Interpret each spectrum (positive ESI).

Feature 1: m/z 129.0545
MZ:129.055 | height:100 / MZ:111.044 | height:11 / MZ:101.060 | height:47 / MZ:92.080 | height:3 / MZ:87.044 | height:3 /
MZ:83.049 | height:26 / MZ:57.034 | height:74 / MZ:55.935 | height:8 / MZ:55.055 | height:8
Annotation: C6H9O3+; most likely C6H8O3 as [M+H]+. No structure assigned. Eluted at 7.9 min.
Peak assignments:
55.055 = C4H7+
57.034 = C3H5O+
83.049 = C5H7O+
87.044 = C4H7O2+
101.060 = C5H9O2+
111.044 = C6H7O2+
129.055 = precursor

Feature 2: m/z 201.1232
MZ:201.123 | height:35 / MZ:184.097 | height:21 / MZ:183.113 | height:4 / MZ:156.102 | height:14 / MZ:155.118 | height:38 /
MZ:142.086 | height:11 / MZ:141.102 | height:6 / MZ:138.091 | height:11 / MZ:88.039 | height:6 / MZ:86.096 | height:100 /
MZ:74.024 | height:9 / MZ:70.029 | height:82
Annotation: The ion is C9H17N2O3+. Likely class: Carboxylic acids and derivatives. Eluted at 7.9 min.
Peak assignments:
70.029 = C3H4NO+
74.024 = C2H4NO2+
86.096 = C5H12N+
88.039 = C3H6NO2+
138.091 = C8H12NO+
141.102 = C7H13N2O+
142.086 = C7H12NO2+
155.118 = C8H15N2O+
156.102 = C8H14NO2+
183.113 = C9H15N2O2+
184.097 = C9H14NO3+
201.123 = precursor

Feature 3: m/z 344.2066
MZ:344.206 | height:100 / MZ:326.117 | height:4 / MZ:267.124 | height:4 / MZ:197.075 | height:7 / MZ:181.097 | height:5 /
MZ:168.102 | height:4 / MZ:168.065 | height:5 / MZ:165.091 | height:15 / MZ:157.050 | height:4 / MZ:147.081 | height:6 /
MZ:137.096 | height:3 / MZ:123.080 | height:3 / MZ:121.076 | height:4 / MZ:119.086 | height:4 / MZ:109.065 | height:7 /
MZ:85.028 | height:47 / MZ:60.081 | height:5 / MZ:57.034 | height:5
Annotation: [M+H]+ of CAR 10:2;O2, C17H29NO6 (rule-based lipid annotation). Eluted at 7.9 min.
Peak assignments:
57.034 = C3H5O+
60.081 = C3H10N+
85.028 = C4H5O2+
109.065 = C7H9O+
119.086 = C9H11+
123.080 = C8H11O+
137.096 = C9H13O+
147.081 = C10H11O+
157.050 = C7H9O4+
165.091 = C10H13O2+
168.065 = C8H10NO3+
168.102 = C9H14NO2+
344.206 = precursor

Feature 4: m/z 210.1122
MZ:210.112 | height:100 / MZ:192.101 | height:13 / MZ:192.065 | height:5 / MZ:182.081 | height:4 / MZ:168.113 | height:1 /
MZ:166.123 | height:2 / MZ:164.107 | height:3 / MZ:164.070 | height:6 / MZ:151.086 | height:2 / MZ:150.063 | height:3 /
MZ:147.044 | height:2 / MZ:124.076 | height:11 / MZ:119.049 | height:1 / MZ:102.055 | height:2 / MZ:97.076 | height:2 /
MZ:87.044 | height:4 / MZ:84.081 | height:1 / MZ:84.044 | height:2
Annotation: C11H16NO3+; most likely C11H15NO3 as [M+H]+. No structure assigned. Eluted at 8.0 min.
Peak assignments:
84.044 = C4H6NO+
84.081 = C5H10N+
87.044 = C4H7O2+
102.055 = C4H8NO2+
119.049 = C8H7O+
124.076 = C7H10NO+
147.044 = C9H7O2+
164.070 = C9H10NO2+
164.107 = C10H14NO+
166.123 = C10H16NO+
182.081 = C9H12NO3+
192.101 = C11H14NO2+
210.112 = precursor

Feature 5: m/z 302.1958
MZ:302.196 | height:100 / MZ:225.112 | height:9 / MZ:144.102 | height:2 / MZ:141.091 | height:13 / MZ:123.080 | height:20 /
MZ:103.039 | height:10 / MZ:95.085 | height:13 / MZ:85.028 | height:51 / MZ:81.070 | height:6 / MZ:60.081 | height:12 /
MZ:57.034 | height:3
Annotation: CAR 8:1;O, C15H27NO5, [M+H]+; acylcarnitine by its class-specific fragments. Eluted at 8.0 min.
Peak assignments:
57.034 = C3H5O+
60.081 = C3H10N+
81.070 = C6H9+
85.028 = C4H5O2+
95.085 = C7H11+
103.039 = C4H7O3+
123.080 = C8H11O+
141.091 = C8H13O2+
144.102 = C7H14NO2+
225.112 = C12H17O4+
302.196 = precursor

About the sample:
Organism or sample type: Homo sapiens
Method: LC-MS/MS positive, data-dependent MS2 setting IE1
Material: urine
Treatment: smokers
Study: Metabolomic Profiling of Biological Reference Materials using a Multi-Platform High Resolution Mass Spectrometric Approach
Keywords: Metabolomics, Biofluid
